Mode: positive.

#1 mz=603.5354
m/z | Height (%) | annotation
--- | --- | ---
79.0539 | 2 | C6H7+
81.0697 | 8 | C6H9+
83.0853 | 3 | C6H11+
85.1011 | 2 | C6H13+
93.0697 | 3 | C7H9+
95.0853 | 10 | C7H11+
97.1011 | 4 | C7H13+
107.0853 | 1 | C8H11+
109.1009 | 5 | C8H13+
121.1008 | 3 | C9H13+
123.1166 | 2 | C9H15+
135.1169 | 2 | C10H15+
149.1326 | 2 | C11H17+
245.2263 | 1 | C18H29+
247.2418 | 1 | C18H31+
265.2523 | 2 | C18H33O+
284.2659 | 2 | 
311.2946 | 1 | C20H39O2+
312.2976 | 2 | 
318.7729 | 1 | 
341.3052 | 1 | C21H41O3+
603.5350 | 100 | C39H71O4+ (precursor)
Result: C39H71O4+; most likely C39H72O5 as [M+H-H2O]+. No structure assigned. Likely class: Glycerolipids. RT = 836 s

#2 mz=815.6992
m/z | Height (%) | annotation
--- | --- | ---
124.9999 | 6 | C2H6O4P+
184.0736 | 100 | C5H15NO4P+
630.5569 | 6 | C37H77NO4P+
815.7038 | 10 | C47H96N2O6P+ (precursor)
Result: Lipid: SM 42:1;O2 (C47H95N2O6P, [M+H]+). RT = 842 s

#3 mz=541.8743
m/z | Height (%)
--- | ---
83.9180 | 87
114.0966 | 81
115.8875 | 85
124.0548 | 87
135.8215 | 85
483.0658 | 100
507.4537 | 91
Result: Not annotated. RT = 845 s

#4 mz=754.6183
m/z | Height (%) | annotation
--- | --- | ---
252.2688 | 15 | C17H34N+
264.2689 | 100 | C18H34N+
282.2795 | 6 | C18H36NO+
328.3214 | 5 | C20H42NO2+
562.5566 | 7 | C37H72NO2+
574.5569 | 64 | 
576.5721 | 10 | C38H74NO2+
592.5674 | 23 | 
754.6198 | 38 | C44H84NO8+ (precursor)
Result: Fragments are those of a hexosylceramide. Mass fits HexCer 18:1;O2/20:1, C44H83NO8, as [M+H]+. RT = 847 s

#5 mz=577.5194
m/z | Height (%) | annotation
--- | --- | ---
81.0696 | 9 | C6H9+
83.0852 | 6 | C6H11+
83.0876 | 2 | 
85.1008 | 3 | C6H13+
93.0697 | 2 | C7H9+
95.0852 | 10 | C7H11+
97.1009 | 4 | C7H13+
107.0854 | 2 | C8H11+
109.1008 | 7 | C8H13+
111.1168 | 1 | C8H15+
121.1008 | 4 | C9H13+
123.1167 | 3 | C9H15+
131.8601 | 2 | 
135.1168 | 4 | C10H15+
149.1319 | 2 | C11H17+
239.2369 | 2 | C16H31O+
265.2529 | 2 | C18H33O+
410.3409 | 2 | 
476.8664 | 1 | 
477.8722 | 1 | 
554.8961 | 2 | 
577.5187 | 100 | C37H69O4+ (precursor)
Result: Ion formula C37H69O4+; adduct and structure open. RT = 856 s

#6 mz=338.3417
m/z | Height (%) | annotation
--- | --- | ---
67.0541 | 6 | C5H7+
69.0697 | 21 | C5H9+
71.0854 | 10 | C5H11+
81.0697 | 13 | C6H9+
83.0854 | 22 | C6H11+
85.1010 | 6 | C6H13+
93.0697 | 6 | C7H9+
95.0854 | 14 | C7H11+
97.1011 | 24 | C7H13+
100.0756 | 7 | C5H10NO+
107.0854 | 6 | C8H11+
109.1011 | 12 | C8H13+
111.1166 | 8 | C8H15+
114.0913 | 7 | C6H12NO+
121.1011 | 8 | C9H13+
123.1167 | 6 | C9H15+
135.1167 | 10 | C10H15+
149.1324 | 9 | C11H17+
163.1480 | 6 | C12H19+
303.3049 | 28 | C22H39+ (loss of H2O + NH3)
321.3154 | 34 | C22H41O+ (loss of NH3)
338.3421 | 100 | C22H44NO+ (precursor)
Result: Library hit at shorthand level: FA 22:1 amide | C22H43NO | [M+H]+. RT = 866 s

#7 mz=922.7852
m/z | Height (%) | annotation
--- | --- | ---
95.0853 | 29 | C7H11+
105.0698 | 16 | C8H9+
109.1012 | 22 | C8H13+
133.1003 | 15 | C10H13+
135.1169 | 16 | C10H15+
225.9738 | 18 | 
285.7129 | 18 | 
287.2379 | 22 | 
323.7389 | 19 | 
339.2899 | 22 | C21H39O3+
402.8424 | 21 | 
496.3462 | 21 | 
528.1364 | 21 | 
539.7646 | 22 | 
575.5016 | 70 | C37H67O4+
599.5056 | 31 | 
601.5190 | 100 | C39H69O4+
623.5049 | 32 | 
625.5189 | 66 | C41H69O4+
649.5173 | 50 | C43H69O4+
769.4464 | 20 | 
905.7577 | 30 | C59H101O6+ (loss of NH3)
Result: triacylglycerol; TG 56:7; C59H100O6; [M+NH4]+. RT = 881 s

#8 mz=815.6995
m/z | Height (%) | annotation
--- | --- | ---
124.9999 | 7 | C2H6O4P+
184.0737 | 100 | C5H15NO4P+
630.5550 | 3 | 
815.7042 | 12 | C47H96N2O6P+ (precursor)
Result: Lipid: SM 42:1;O2 (C47H95N2O6P, [M+H]+). RT = 887 s

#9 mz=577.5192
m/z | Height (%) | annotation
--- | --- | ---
81.0695 | 9 | C6H9+
83.0852 | 9 | C6H11+
85.1010 | 5 | C6H13+
93.0696 | 3 | C7H9+
95.0852 | 9 | C7H11+
96.0258 | 2 | 
97.1010 | 3 | C7H13+
109.1008 | 6 | C8H13+
111.0804 | 2 | C7H11O+
111.1168 | 4 | C8H15+
121.1011 | 3 | C9H13+
123.1166 | 3 | C9H15+
129.0302 | 2 | 
135.1165 | 3 | C10H15+
137.1320 | 2 | C10H17+
215.8077 | 2 | 
247.2413 | 2 | C18H31+
265.2518 | 2 | C18H33O+
442.2494 | 2 | 
447.9648 | 2 | 
577.5191 | 100 | C37H69O4+ (precursor)
Result: Ion formula C37H69O4+; adduct and structure open. Likely class: Glycerolipids. RT = 890 s

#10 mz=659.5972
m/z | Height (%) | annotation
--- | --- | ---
81.0699 | 78 | C6H9+
83.0854 | 42 | C6H11+
89.0596 | 62 | 
89.8821 | 27 | 
92.0176 | 34 | 
95.0853 | 100 | C7H11+
96.0886 | 29 | 
97.1012 | 41 | C7H13+
109.1010 | 45 | C8H13+
121.1012 | 47 | C9H13+
133.0859 | 45 | 
149.1324 | 31 | C11H17+
160.8353 | 28 | 
200.8307 | 30 | 
233.8927 | 30 | 
264.2692 | 33 | 
283.2636 | 86 | C18H35O2+
309.2784 | 48 | C20H37O2+
524.5775 | 30 | 
552.1992 | 28 | 
560.9611 | 33 | 
646.2674 | 32 | 
Result: Ion formula C43H79O4+; adduct and structure open. RT = 890 s

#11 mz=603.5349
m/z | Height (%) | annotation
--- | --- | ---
81.0696 | 6 | C6H9+
83.0853 | 2 | C6H11+
95.0853 | 7 | C7H11+
97.1010 | 3 | C7H13+
103.0854 | 2 | 
105.1022 | 2 | 
109.1011 | 4 | C8H13+
135.1167 | 2 | C10H15+
140.0880 | 2 | 
152.1002 | 2 | 
163.8357 | 2 | 
205.8401 | 2 | 
229.1040 | 2 | 
263.2366 | 2 | C18H31O+
265.2520 | 2 | C18H33O+
427.1190 | 2 | 
451.9972 | 2 | 
529.7672 | 2 | 
603.5355 | 100 | C39H71O4+ (precursor)
Result: Ion formula C39H71O4+; adduct and structure open. RT = 901 s

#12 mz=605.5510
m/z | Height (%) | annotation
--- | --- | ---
79.0541 | 1 | C6H7+
81.0697 | 8 | C6H9+
83.0854 | 6 | C6H11+
85.1010 | 3 | C6H13+
93.0697 | 3 | C7H9+
95.0853 | 10 | C7H11+
97.1010 | 4 | C7H13+
107.0854 | 2 | C8H11+
109.1010 | 6 | C8H13+
111.1166 | 2 | C8H15+
121.1010 | 4 | C9H13+
123.1167 | 3 | C9H15+
135.1168 | 3 | C10H15+
149.1322 | 1 | C11H17+
177.1270 | 2 | C12H17O+
178.1308 | 1 | 
207.1014 | 2 | C12H15O3+
263.1645 | 1 | C16H23O3+
264.1675 | 1 | 
265.2526 | 3 | C18H33O+
293.2107 | 1 | C18H29O3+
605.5511 | 100 | C39H73O4+ (precursor)
Result: C39H73O4+; most likely C39H74O5 as [M+H-H2O]+. No structure assigned. RT = 902 s

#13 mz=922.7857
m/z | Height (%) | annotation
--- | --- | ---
95.0852 | 17 | C7H11+
121.1013 | 20 | C9H13+
133.1010 | 27 | C10H13+
138.8687 | 17 | 
141.9277 | 15 | 
162.1284 | 19 | C11H16N+
215.7474 | 18 | 
217.1954 | 21 | C16H25+
244.2442 | 20 | 
301.3563 | 24 | 
313.2735 | 23 | C19H37O3+
339.2906 | 29 | 
575.5036 | 75 | C37H67O4+
599.5023 | 28 | C39H67O4+
601.5193 | 83 | C39H69O4+
623.5027 | 41 | C41H67O4+
625.5188 | 100 | C41H69O4+
649.5170 | 60 | C43H69O4+
737.6431 | 20 | C49H85O4+
Result: Lipid: TG 56:7 (C59H100O6, [M+NH4]+). RT = 906 s

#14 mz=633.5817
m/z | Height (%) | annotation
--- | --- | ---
81.0697 | 81 | C6H9+
81.9148 | 22 | 
83.0854 | 72 | C6H11+
85.1011 | 42 | C6H13+
95.0853 | 100 | C7H11+
97.1010 | 35 | C7H13+
109.1010 | 64 | C8H13+
120.1488 | 23 | 
123.9667 | 23 | 
127.9584 | 23 | 
182.9611 | 29 | 
264.2681 | 52 | 
265.2717 | 28 | 
283.2633 | 25 | C18H35O2+
475.9942 | 26 | 
524.3206 | 28 | 
576.6721 | 24 | 
Result: Ion formula C41H77O4+; adduct and structure open. Likely class: Glycerolipids. RT = 912 s

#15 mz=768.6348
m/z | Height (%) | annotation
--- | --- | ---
93.0698 | 3 | 
95.0854 | 3 | 
218.1680 | 3 | 
238.2524 | 4 | C16H32N+
250.2529 | 28 | C17H32N+
252.2684 | 15 | C17H34N+
264.2683 | 100 | C18H34N+
282.2788 | 5 | C18H36NO+
347.2836 | 5 | 
576.5731 | 7 | 
588.5252 | 6 | 
588.5714 | 75 | C39H74NO2+
590.5861 | 10 | C39H76NO2+
606.5815 | 26 | C39H76NO3+
627.5359 | 9 | 
768.6345 | 49 | C45H86NO8+ (precursor)
Result: HexCer 18:1;O2/21:1, C45H85NO8, [M+H]+; hexosylceramide by its class-specific fragments. Double-bond positions are not determined. RT = 918 s

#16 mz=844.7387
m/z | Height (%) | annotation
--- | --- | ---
121.1012 | 4 | C9H13+
184.0730 | 15 | 
202.1066 | 3 | 
290.0809 | 4 | 
382.9981 | 4 | 
383.4676 | 5 | 
387.4479 | 4 | 
467.9717 | 4 | 
545.4575 | 7 | 
547.4717 | 21 | C35H63O4+
549.4888 | 18 | 
571.4710 | 12 | C37H63O4+
573.4873 | 20 | C37H65O4+
573.5369 | 5 | 
588.6447 | 4 | C41H82N+
599.5051 | 10 | 
659.5965 | 100 | C43H79O4+
682.6346 | 4 | C42H84NO5+
Result: Level 3: TG 50:4 | C53H94O6 | [M+NH4]+. RT = 920 s

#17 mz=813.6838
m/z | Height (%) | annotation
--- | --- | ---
124.9998 | 10 | C2H6O4P+
184.0735 | 100 | C5H15NO4P+
813.6877 | 7 | C47H94N2O6P+ (precursor)
Result: [M+H]+ of SM 42:2;O2, C47H93N2O6P (rule-based lipid annotation). Only the total of carbons and double bonds is known. RT = 923 s

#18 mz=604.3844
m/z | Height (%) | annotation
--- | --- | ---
81.0699 | 7 | C6H9+
87.0439 | 15 | C4H7O2+
95.0854 | 12 | C7H11+
104.0890 | 6 | 
121.0646 | 13 | C8H9O+
158.9258 | 5 | 
163.0754 | 14 | C10H11O2+
177.1273 | 100 | C12H17O+
207.1014 | 64 | C12H15O3+
219.1379 | 8 | C14H19O2+
238.9066 | 5 | 
244.0841 | 6 | 
263.1640 | 96 | C16H23O3+
264.2684 | 31 | C18H34N+
287.8190 | 6 | 
292.7979 | 6 | 
406.9870 | 5 | 
475.2317 | 15 | C26H35O8+
551.9572 | 6 | 
586.5918 | 17 | 
Result: Ion formula C34H54NO8+; adduct and structure open. RT = 926 s

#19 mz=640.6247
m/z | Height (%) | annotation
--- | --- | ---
95.0855 | 5 | C7H11+
264.2686 | 24 | C18H34N+
265.2521 | 6 | C18H33O+
282.2791 | 30 | C18H36NO+
283.2630 | 7 | C18H35O2+
300.2899 | 29 | C18H38NO2+
318.3004 | 11 | C18H40NO3+
340.3572 | 9 | C22H46NO+
604.6036 | 14 | C40H78NO2+ (loss of 2 H2O)
622.6140 | 100 | C40H80NO3+ (loss of H2O)
640.6247 | 51 | C40H82NO4+ (precursor)
Result: Ion formula C40H82NO4+; adduct and structure open. RT = 939 s

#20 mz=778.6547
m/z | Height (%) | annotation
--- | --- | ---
229.7628 | 3 | 
250.2532 | 7 | C17H32N+
262.2531 | 100 | C18H32N+
280.2642 | 9 | 
287.7486 | 3 | 
477.9830 | 4 | 
598.5927 | 19 | C41H76NO+
600.6112 | 7 | 
605.5535 | 4 | 
613.3553 | 3 | 
616.6047 | 12 | 
778.6573 | 57 | C47H88NO7+ (precursor)
Result: [M+H-H2O]+ of HexCer 41:2;O2, C47H89NO8. RT = 943 s

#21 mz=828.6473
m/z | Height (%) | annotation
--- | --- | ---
144.9760 | 3 | 
176.1533 | 3 | 
194.1576 | 3 | 
279.9925 | 4 | 
298.9546 | 3 | 
306.2788 | 100 | C20H36NO+
394.4057 | 4 | 
427.4952 | 4 | 
491.9652 | 5 | 
596.9352 | 4 | 
645.9839 | 4 | 
687.6276 | 41 | C45H83O4+
Result: PE 42:2, C47H90NO8P, [M+H]+; phosphatidylethanolamine by its class-specific fragments. RT = 950 s

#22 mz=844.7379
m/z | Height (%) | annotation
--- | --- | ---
95.0855 | 11 | C7H11+
97.1011 | 6 | C7H13+
100.9472 | 4 | 
109.1013 | 4 | C8H13+
120.9074 | 3 | 
121.1012 | 6 | C9H13+
128.0959 | 4 | 
133.0854 | 4 | 
135.1165 | 4 | C10H15+
142.0051 | 4 | 
183.9230 | 5 | 
184.0732 | 25 | 
255.9784 | 5 | 
408.9714 | 6 | 
438.9636 | 6 | 
547.4713 | 16 | C35H63O4+
549.4859 | 12 | C35H65O4+
571.4718 | 18 | C37H63O4+
573.4878 | 21 | C37H65O4+
599.5040 | 13 | C39H67O4+
659.5964 | 100 | C43H79O4+
Result: [M+NH4]+ of TG 50:4, C53H94O6 (rule-based lipid annotation). Sum composition; the individual chains are not resolved. RT = 955 s

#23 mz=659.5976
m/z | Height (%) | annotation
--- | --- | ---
79.0541 | 2 | C6H7+
81.0697 | 9 | C6H9+
83.0853 | 6 | C6H11+
85.0697 | 2 | 
93.0700 | 4 | C7H9+
95.0853 | 13 | C7H11+
97.1010 | 6 | C7H13+
107.0856 | 2 | C8H11+
109.1010 | 6 | C8H13+
111.1171 | 2 | C8H15+
121.1011 | 4 | C9H13+
123.1168 | 3 | C9H15+
126.9701 | 1 | 
135.1168 | 4 | C10H15+
137.1019 | 1 | 
175.0197 | 2 | 
265.2522 | 2 | C18H33O+
282.7350 | 2 | 
321.3152 | 4 | C22H41O+
475.2841 | 1 | 
496.4987 | 2 | C36H64+•
659.5980 | 100 | C43H79O4+ (precursor)
Result: Tentative composition C43H79O4+. RT = 969 s

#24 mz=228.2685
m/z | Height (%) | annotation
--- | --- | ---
57.0698 | 12 | C4H9+
71.0854 | 6 | C5H11+
73.9784 | 2 | 
85.1010 | 2 | C6H13+
180.0285 | 2 | 
180.1473 | 2 | 
228.2687 | 100 | C15H34N+ (precursor)
Result: Ion formula C15H34N+; adduct and structure open. Likely class: Organonitrogen compounds. RT = 975 s

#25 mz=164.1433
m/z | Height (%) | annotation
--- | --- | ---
55.0525 | 1 | 
89.0487 | 1 | 
106.0651 | 1 | C7H8N+ (loss of C4H10)
120.0807 | 4 | C8H10N+ (loss of C3H8)
121.0886 | 15 | C8H11N+•
134.0965 | 18 | C9H12N+ (loss of C2H6)
135.1042 | 10 | C9H13N+•
148.1123 | 2 | C10H14N+ (loss of CH4)
149.1200 | 12 | C10H15N+•
164.1435 | 100 | C11H18N+ (precursor)
Result: C11H18N+; most likely C11H17N as [M+H]+. No structure assigned. Likely class: Pyridines and derivatives. RT = 976 s

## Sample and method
Acquired on: Orbitrap Fusion Lumos
Run type: blank
Method: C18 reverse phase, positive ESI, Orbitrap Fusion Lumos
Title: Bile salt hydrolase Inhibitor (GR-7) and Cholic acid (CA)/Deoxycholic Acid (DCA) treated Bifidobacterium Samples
Keywords: Bifidobacterium, Bile Acids, GR-7
